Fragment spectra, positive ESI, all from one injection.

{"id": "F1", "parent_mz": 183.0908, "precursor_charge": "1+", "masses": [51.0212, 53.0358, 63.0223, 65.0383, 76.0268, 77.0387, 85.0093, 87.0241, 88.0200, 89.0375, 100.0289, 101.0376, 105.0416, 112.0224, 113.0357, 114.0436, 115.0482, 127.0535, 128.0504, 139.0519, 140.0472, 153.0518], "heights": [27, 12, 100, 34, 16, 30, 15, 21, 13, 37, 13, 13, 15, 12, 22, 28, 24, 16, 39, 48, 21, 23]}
C12H11N2+; most likely C12H10N2 as [M+H]+. No structure assigned. (p = 0.95). It comes off at 107 s.
Annotated peaks: 51.0212 C4H3+ (C8H8N2 lost); 63.0223 C5H3+ (C7H8N2 lost); 65.0383 C5H5+ (C7H6N2 lost); 77.0387 C6H5+ (C6H6N2 lost); 89.0375 C7H5+ (C5H6N2 lost); 101.0376 C8H5+ (C4H6N2 lost); 127.0535 C10H7+ (C2H4N2 lost); 128.0504 C9H6N+ (C3H5N lost)
Ranked candidates for C12H10N2 [M+H]+: 5,10-dihydrophenazine, c1ccc2c(c1)Nc1ccccc1N2 0.07; 9H-carbazol-3-amine, Nc1ccc2[nH]c3ccccc3c2c1 0.05; none of these 0.88

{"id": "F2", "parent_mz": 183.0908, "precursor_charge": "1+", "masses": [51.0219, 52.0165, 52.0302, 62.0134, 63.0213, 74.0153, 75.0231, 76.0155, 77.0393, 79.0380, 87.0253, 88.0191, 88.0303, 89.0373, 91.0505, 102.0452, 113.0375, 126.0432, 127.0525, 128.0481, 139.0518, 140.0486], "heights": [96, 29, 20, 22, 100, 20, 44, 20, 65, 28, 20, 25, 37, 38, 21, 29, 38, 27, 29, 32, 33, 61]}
C12H11N2+; most likely C12H10N2 as [M+H]+. No structure assigned. (p = 0.95). It comes off at 107 s.
Annotated peaks: 51.0219 C4H3+ (C8H8N2 lost); 52.0165 C3H2N+ (C9H9N lost); 63.0213 C5H3+ (C7H8N2 lost); 77.0393 C6H5+ (C6H6N2 lost); 89.0373 C7H5+ (C5H6N2 lost); 113.0375 C9H5+ (C3H6N2 lost); 127.0525 C10H7+ (C2H4N2 lost); 128.0481 C9H6N+ (C3H5N lost); 140.0486 C10H6N+ (C2H5N lost)
Ranked candidates for C12H10N2 [M+H]+: 5,10-dihydrophenazine, c1ccc2c(c1)Nc1ccccc1N2 0.07; 9H-carbazol-3-amine, Nc1ccc2[nH]c3ccccc3c2c1 0.05; none of these 0.88

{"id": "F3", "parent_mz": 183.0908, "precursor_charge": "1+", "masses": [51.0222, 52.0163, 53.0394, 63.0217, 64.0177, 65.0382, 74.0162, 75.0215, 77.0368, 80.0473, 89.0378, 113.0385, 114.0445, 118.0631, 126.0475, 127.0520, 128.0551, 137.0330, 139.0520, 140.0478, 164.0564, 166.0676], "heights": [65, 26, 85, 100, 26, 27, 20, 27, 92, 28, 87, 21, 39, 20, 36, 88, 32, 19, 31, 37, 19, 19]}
C12H11N2+; most likely C12H10N2 as [M+H]+. No structure assigned. (p = 0.96). It comes off at 108 s.
Annotated peaks: 51.0222 C4H3+ (C8H8N2 lost); 53.0394 C4H5+ (C8H6N2 lost); 63.0217 C5H3+ (C7H8N2 lost); 64.0177 C4H2N+ (C8H9N lost); 65.0382 C5H5+ (C7H6N2 lost); 77.0368 C6H5+ (C6H6N2 lost); 89.0378 C7H5+ (C5H6N2 lost); 113.0385 C9H5+ (C3H6N2 lost); 118.0631 C8H8N+ (C4H3N lost); 140.0478 C10H6N+ (C2H5N lost)
Ranked candidates for C12H10N2 [M+H]+: 5,10-dihydrophenazine, c1ccc2c(c1)Nc1ccccc1N2 0.07; 9H-carbazol-3-amine, Nc1ccc2[nH]c3ccccc3c2c1 0.05; none of these 0.88

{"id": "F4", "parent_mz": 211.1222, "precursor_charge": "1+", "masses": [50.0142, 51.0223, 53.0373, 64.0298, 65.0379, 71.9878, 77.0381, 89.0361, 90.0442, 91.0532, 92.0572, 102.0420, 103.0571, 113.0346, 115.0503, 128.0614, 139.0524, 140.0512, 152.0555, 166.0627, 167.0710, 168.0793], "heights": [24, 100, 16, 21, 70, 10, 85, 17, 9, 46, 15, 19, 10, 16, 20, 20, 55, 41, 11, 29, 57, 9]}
C14H15N2+; most likely C14H14N2 as [M+H]+. No structure assigned. (p = 0.87). It comes off at 112 s.
Annotated peaks: 51.0223 C4H3+ (C10H12N2 lost); 53.0373 C4H5+ (C10H10N2 lost); 65.0379 C5H5+ (C9H10N2 lost); 77.0381 C6H5+ (C8H10N2 lost); 91.0532 C7H7+ (C7H8N2 lost); 139.0524 C11H7+ (C3H8N2 lost); 168.0793 C12H10N+ (C2H5N lost)
Ranked candidates for C14H14N2 [M+H]+: N,N-diphenylaziridin-1-amine, c1ccc(N(c2ccccc2)N2CC2)cc1 0.07; 2-ethenyl-1,1-diphenylhydrazine, C=CNN(c1ccccc1)c1ccccc1 0.05; none of these 0.88

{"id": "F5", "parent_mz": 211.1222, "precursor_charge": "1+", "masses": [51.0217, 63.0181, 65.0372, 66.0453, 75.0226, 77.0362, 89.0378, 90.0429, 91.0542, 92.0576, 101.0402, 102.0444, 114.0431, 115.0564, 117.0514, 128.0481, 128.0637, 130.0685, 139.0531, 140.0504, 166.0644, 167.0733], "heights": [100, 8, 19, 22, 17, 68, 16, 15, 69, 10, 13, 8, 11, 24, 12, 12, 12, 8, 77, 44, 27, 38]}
C14H15N2+; most likely C14H14N2 as [M+H]+. No structure assigned. (p = 0.88). It comes off at 112 s.
Annotated peaks: 51.0217 C4H3+ (C10H12N2 lost); 65.0372 C5H5+ (C9H10N2 lost); 89.0378 C7H5+ (C7H10N2 lost); 91.0542 C7H7+ (C7H8N2 lost); 128.0481 C9H6N+ (C5H9N lost); 139.0531 C11H7+ (C3H8N2 lost); 140.0504 C10H6N+ (C4H9N lost); 166.0644 C12H8N+ (C2H7N lost)
Ranked candidates for C14H14N2 [M+H]+: N,N-diphenylaziridin-1-amine, c1ccc(N(c2ccccc2)N2CC2)cc1 0.07; 2-ethenyl-1,1-diphenylhydrazine, C=CNN(c1ccccc1)c1ccccc1 0.05; none of these 0.88

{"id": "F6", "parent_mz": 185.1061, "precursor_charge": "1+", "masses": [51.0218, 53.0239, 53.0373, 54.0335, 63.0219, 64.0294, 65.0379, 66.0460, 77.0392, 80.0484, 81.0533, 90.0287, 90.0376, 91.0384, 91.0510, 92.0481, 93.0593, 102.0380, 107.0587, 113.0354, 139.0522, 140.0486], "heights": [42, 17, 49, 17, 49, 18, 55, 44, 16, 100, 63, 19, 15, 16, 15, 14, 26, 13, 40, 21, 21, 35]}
C12H13N2+; most likely C12H12N2 as [M+H]+. No structure assigned. (p = 0.96). It comes off at 113 s.
Annotated peaks: 51.0218 C4H3+ (C8H10N2 lost); 53.0373 C4H5+ (C8H8N2 lost); 54.0335 C3H4N+ (C9H9N lost); 63.0219 C5H3+ (C7H10N2 lost); 65.0379 C5H5+ (C7H8N2 lost); 77.0392 C6H5+ (C6H8N2 lost); 80.0484 C5H6N+ (C7H7N lost); 92.0481 C6H6N+ (C6H7N lost); 107.0587 C6H7N2+ (C6H6 lost); 139.0522 C11H7+ (CH6N2 lost); 140.0486 C10H6N+ (C2H7N lost)

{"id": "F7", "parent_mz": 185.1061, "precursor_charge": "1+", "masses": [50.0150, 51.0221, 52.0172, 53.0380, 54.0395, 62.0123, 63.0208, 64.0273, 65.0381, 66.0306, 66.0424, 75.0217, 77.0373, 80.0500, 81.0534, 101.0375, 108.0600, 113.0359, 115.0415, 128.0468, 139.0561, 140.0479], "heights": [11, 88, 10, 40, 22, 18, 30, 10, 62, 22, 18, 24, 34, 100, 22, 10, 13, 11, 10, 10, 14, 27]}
C12H13N2+; most likely C12H12N2 as [M+H]+. No structure assigned. (p = 0.97). It comes off at 113 s.
Annotated peaks: 51.0221 C4H3+ (C8H10N2 lost); 52.0172 C3H2N+ (C9H11N lost); 53.0380 C4H5+ (C8H8N2 lost); 65.0381 C5H5+ (C7H8N2 lost); 77.0373 C6H5+ (C6H8N2 lost); 80.0500 C5H6N+ (C7H7N lost); 101.0375 C8H5+ (C4H8N2 lost); 140.0479 C10H6N+ (C2H7N lost)

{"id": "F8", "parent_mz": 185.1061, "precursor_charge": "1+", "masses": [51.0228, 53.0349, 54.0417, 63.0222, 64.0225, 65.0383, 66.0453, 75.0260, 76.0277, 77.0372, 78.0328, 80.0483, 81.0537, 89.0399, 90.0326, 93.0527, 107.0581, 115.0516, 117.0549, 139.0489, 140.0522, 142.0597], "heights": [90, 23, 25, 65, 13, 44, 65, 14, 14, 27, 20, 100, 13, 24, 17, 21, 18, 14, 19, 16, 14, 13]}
C12H13N2+; most likely C12H12N2 as [M+H]+. No structure assigned. (p = 0.96). It comes off at 114 s.
Annotated peaks: 51.0228 C4H3+ (C8H10N2 lost); 63.0222 C5H3+ (C7H10N2 lost); 65.0383 C5H5+ (C7H8N2 lost); 77.0372 C6H5+ (C6H8N2 lost); 78.0328 C5H4N+ (C7H9N lost); 80.0483 C5H6N+ (C7H7N lost); 89.0399 C7H5+ (C5H8N2 lost); 90.0326 C6H4N+ (C6H9N lost)

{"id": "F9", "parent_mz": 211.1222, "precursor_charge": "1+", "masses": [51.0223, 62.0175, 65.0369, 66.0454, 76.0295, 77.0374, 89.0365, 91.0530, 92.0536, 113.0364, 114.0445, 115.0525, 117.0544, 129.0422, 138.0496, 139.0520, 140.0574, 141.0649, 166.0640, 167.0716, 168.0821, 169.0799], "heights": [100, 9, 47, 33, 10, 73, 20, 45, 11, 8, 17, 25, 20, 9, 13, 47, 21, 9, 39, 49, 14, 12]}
C14H15N2+; most likely C14H14N2 as [M+H]+. No structure assigned. (p = 0.86). It comes off at 114 s.
Annotated peaks: 51.0223 C4H3+ (C10H12N2 lost); 65.0369 C5H5+ (C9H10N2 lost); 77.0374 C6H5+ (C8H10N2 lost); 91.0530 C7H7+ (C7H8N2 lost); 115.0525 C9H7+ (C5H8N2 lost); 166.0640 C12H8N+ (C2H7N lost)
Ranked candidates for C14H14N2 [M+H]+: N,N-diphenylaziridin-1-amine, c1ccc(N(c2ccccc2)N2CC2)cc1 0.07; 2-ethenyl-1,1-diphenylhydrazine, C=CNN(c1ccccc1)c1ccccc1 0.05; none of these 0.88

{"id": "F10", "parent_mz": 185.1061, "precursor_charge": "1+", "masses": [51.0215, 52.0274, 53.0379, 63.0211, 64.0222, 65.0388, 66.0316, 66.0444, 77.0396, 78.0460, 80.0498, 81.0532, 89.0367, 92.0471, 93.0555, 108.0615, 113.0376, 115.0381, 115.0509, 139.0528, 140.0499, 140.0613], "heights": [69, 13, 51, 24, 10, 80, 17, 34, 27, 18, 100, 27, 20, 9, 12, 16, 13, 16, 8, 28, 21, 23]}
C12H13N2+; most likely C12H12N2 as [M+H]+. No structure assigned. (p = 0.97). It comes off at 115 s.
Annotated peaks: 51.0215 C4H3+ (C8H10N2 lost); 53.0379 C4H5+ (C8H8N2 lost); 63.0211 C5H3+ (C7H10N2 lost); 65.0388 C5H5+ (C7H8N2 lost); 77.0396 C6H5+ (C6H8N2 lost); 80.0498 C5H6N+ (C7H7N lost); 89.0367 C7H5+ (C5H8N2 lost); 113.0376 C9H5+ (C3H8N2 lost); 139.0528 C11H7+ (CH6N2 lost); 140.0499 C10H6N+ (C2H7N lost)

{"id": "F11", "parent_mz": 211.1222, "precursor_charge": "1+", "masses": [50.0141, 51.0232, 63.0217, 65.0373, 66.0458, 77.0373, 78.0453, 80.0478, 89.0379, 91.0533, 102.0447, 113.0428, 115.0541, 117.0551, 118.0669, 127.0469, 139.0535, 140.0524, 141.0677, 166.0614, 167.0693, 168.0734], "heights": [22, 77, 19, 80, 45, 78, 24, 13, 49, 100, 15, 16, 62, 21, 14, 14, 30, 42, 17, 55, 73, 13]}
C14H15N2+; most likely C14H14N2 as [M+H]+. No structure assigned. (p = 0.88). It comes off at 115 s.
Annotated peaks: 51.0232 C4H3+ (C10H12N2 lost); 63.0217 C5H3+ (C9H12N2 lost); 65.0373 C5H5+ (C9H10N2 lost); 77.0373 C6H5+ (C8H10N2 lost); 80.0478 C5H6N+ (C9H9N lost); 89.0379 C7H5+ (C7H10N2 lost); 91.0533 C7H7+ (C7H8N2 lost); 115.0541 C9H7+ (C5H8N2 lost); 139.0535 C11H7+ (C3H8N2 lost)
Ranked candidates for C14H14N2 [M+H]+: N,N-diphenylaziridin-1-amine, c1ccc(N(c2ccccc2)N2CC2)cc1 0.07; 2-ethenyl-1,1-diphenylhydrazine, C=CNN(c1ccccc1)c1ccccc1 0.05; none of these 0.88

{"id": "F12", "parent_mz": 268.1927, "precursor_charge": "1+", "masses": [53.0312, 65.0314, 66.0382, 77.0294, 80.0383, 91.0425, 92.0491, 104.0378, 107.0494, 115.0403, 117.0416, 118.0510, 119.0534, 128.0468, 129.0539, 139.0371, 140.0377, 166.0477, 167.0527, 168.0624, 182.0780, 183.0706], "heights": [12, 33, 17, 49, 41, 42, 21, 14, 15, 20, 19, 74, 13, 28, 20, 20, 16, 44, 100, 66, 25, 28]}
Unknown. It comes off at 117 s.

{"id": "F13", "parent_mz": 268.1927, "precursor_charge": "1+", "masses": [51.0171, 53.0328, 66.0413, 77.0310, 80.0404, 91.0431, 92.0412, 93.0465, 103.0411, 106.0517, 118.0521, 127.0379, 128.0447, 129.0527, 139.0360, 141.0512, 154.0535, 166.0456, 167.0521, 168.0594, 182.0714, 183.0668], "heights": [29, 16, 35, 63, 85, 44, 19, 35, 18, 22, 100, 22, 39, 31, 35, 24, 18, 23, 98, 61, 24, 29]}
Unassigned. It comes off at 117 s.

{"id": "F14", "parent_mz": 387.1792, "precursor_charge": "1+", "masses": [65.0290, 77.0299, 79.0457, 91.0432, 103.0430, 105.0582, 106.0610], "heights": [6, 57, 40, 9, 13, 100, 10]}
Unassigned. It comes off at 122 s.

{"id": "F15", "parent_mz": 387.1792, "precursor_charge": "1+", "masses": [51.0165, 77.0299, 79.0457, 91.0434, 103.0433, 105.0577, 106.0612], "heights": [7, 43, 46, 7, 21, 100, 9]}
Unassigned. It comes off at 126 s.

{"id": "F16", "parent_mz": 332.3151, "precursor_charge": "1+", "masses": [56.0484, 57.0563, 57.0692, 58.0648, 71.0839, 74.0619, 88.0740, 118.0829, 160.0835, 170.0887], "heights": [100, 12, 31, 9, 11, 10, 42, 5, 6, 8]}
Composition C19H42NO3+; not identified further. Likely class: Organonitrogen compounds. (p = 0.96). It comes off at 145 s.
Annotated peaks: 56.0484 C3H6N+; 57.0692 C4H9+; 58.0648 C3H8N+; 71.0839 C5H11+; 88.0740 C4H10NO+
Ranked candidates for C19H41NO3 [M+H]+: CCCCCCCCCCCCCCC[N+]([O-])(CCO)CCO (in silico) 0.13; 2-[3-dodecoxypropyl(2-hydroxyethyl)amino]ethanol, CCCCCCCCCCCCOCCCN(CCO)CCO 0.04; CCCCCCCCCCCCCCOCN(CCO)CCO (in silico) 0.03; none of these 0.80

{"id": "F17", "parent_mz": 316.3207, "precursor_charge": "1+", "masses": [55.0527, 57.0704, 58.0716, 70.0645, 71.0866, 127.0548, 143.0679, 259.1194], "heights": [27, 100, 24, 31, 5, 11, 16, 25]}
Composition C19H42NO2+; not identified further. (p = 0.96). It comes off at 146 s.
Annotated peaks: 55.0527 C4H7+; 57.0704 C4H9+; 70.0645 C4H8N+; 71.0866 C5H11+
Ranked candidates for C19H41NO2 [M+H]+: 2-[2-hydroxyethyl(pentadecyl)amino]ethanol, CCCCCCCCCCCCCCCN(CCO)CCO 0.26; none of these 0.74

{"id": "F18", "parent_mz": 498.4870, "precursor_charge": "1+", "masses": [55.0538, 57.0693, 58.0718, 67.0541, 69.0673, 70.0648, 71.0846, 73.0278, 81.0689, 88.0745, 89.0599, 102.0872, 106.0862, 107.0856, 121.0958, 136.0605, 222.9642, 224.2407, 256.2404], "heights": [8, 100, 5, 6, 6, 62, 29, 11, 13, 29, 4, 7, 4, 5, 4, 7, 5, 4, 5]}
Composition C31H64NO3+; not identified further. (p = 0.93). It comes off at 149 s.
Annotated peaks: 55.0538 C4H7+; 57.0693 C4H9+; 67.0541 C5H7+; 71.0846 C5H11+; 73.0278 C3H5O2+; 81.0689 C6H9+; 107.0856 C8H11+

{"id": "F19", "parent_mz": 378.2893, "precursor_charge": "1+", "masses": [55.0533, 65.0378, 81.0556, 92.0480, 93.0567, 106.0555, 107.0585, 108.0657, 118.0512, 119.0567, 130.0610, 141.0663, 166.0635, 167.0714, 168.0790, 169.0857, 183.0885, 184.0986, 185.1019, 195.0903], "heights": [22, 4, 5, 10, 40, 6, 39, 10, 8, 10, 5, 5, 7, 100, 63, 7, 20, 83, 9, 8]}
No confident match or formula. It comes off at 150 s.

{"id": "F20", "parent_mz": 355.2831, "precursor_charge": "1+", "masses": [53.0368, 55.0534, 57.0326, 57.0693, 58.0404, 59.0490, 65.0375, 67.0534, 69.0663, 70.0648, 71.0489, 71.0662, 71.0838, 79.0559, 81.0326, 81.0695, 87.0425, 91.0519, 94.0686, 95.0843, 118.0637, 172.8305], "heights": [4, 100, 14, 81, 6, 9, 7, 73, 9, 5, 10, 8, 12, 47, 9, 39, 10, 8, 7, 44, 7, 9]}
Composition C21H39O4+; not identified further. (p = 1.00). It comes off at 151 s.
Annotated peaks: 53.0368 C4H5+; 55.0534 C4H7+; 57.0326 C3H5O+; 57.0693 C4H9+; 59.0490 C3H7O+; 65.0375 C5H5+; 67.0534 C5H7+; 71.0489 C4H7O+; 71.0838 C5H11+; 81.0326 C5H5O+; 81.0695 C6H9+; 87.0425 C4H7O2+; 95.0843 C7H11+

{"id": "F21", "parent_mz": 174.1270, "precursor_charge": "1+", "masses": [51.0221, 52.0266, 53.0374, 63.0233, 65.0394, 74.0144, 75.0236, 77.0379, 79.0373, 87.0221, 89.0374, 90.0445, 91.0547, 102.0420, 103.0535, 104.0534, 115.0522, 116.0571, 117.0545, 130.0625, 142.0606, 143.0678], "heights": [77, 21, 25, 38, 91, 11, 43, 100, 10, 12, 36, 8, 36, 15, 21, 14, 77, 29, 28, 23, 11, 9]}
Composition C12H16N+; not identified further. (p = 1.00). It comes off at 152 s.
Annotated peaks: 51.0221 C4H3+ (C8H13N lost); 53.0374 C4H5+ (C8H11N lost); 63.0233 C5H3+ (C7H13N lost); 65.0394 C5H5+ (C7H11N lost); 77.0379 C6H5+ (C6H11N lost); 89.0374 C7H5+ (C5H11N lost); 91.0547 C7H7+ (C5H9N lost); 103.0535 C8H7+ (C4H9N lost)

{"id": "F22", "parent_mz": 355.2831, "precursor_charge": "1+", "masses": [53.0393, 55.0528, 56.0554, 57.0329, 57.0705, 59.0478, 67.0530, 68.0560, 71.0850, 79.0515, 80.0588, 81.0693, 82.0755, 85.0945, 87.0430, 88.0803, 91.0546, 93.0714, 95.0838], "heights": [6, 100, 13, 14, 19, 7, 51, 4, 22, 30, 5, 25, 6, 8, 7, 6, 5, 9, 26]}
Composition C21H39O4+; not identified further. (p = 1.00). It comes off at 152 s.
Annotated peaks: 53.0393 C4H5+; 55.0528 C4H7+; 57.0329 C3H5O+; 57.0705 C4H9+; 59.0478 C3H7O+; 67.0530 C5H7+; 71.0850 C5H11+; 81.0693 C6H9+; 87.0430 C4H7O2+; 91.0546 C7H7+; 95.0838 C7H11+

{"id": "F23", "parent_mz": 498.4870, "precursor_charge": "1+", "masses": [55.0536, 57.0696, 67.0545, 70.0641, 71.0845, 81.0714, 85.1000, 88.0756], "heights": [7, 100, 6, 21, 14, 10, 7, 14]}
Composition C31H64NO3+; not identified further. (p = 0.93). It comes off at 158 s.
Annotated peaks: 55.0536 C4H7+; 57.0696 C4H9+; 67.0545 C5H7+; 71.0845 C5H11+; 85.1000 C6H13+

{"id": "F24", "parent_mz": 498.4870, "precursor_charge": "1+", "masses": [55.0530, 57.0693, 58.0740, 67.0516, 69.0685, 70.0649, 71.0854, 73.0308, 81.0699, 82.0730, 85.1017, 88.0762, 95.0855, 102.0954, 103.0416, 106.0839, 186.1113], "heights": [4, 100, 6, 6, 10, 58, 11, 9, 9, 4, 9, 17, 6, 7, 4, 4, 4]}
Composition C31H64NO3+; not identified further. (p = 0.93). It comes off at 159 s.
Annotated peaks: 55.0530 C4H7+; 57.0693 C4H9+; 69.0685 C5H9+; 71.0854 C5H11+; 81.0699 C6H9+; 85.1017 C6H13+; 95.0855 C7H11+

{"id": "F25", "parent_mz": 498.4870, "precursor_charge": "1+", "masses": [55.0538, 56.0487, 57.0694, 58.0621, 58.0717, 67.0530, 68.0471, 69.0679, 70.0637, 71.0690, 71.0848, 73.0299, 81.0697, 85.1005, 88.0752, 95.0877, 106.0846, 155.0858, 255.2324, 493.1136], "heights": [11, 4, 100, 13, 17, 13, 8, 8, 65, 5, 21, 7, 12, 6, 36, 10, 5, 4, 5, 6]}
Composition C31H64NO3+; not identified further. (p = 0.93). It comes off at 160 s.
Annotated peaks: 55.0538 C4H7+; 57.0694 C4H9+; 67.0530 C5H7+; 71.0848 C5H11+; 81.0697 C6H9+; 85.1005 C6H13+; 255.2324 C16H31O2+

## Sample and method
Organism: Antarctic bacteria
Acquired on: Agilent QTOF
Study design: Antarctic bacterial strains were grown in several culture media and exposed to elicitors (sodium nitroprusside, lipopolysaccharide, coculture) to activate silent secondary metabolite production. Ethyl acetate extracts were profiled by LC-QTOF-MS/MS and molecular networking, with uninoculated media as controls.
Treatment: sodium nitroprusside (SNP)
Medium: ISP4
Dataset: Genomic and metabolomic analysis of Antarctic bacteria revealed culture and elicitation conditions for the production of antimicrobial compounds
Tags: Metabolome, Antarctic, Bacteria
